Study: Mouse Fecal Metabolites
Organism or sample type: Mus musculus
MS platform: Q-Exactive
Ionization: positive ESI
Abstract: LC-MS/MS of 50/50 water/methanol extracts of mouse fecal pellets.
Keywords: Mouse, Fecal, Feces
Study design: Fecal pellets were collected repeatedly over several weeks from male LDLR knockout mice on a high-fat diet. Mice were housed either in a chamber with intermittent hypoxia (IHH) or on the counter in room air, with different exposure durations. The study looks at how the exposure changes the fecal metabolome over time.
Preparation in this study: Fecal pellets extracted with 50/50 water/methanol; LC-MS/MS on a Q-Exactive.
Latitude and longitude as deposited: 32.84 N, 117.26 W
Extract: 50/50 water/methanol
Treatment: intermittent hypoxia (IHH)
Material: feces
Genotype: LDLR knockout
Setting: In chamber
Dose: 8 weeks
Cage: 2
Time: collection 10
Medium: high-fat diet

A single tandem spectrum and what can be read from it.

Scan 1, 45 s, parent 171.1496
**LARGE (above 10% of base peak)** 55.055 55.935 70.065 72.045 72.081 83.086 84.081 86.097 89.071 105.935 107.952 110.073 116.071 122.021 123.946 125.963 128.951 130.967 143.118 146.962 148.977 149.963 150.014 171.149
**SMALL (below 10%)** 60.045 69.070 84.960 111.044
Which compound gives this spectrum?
C9H19N2O+; most likely C9H18N2O as [M+H]+. No structure assigned.
Peaks:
  171.149 = C9H19N2O+ (precursor)
  143.118 = C7H15N2O+ (C2H4 lost)
  89.071 = C3H9N2O+ (C6H10 lost)
  86.097 = C5H12N+ (C4H7NO lost)
  84.081 = C5H10N+ (C4H9NO lost)
  83.086 = C6H11+ (C3H8N2O lost)
  72.081 = C4H10N+ (C5H9NO lost)
  72.045 = C3H6NO+ (C6H13N lost)
  70.065 = C4H8N+
  69.070 = C5H9+
  60.045 = C2H6NO+
  55.055 = C4H7+
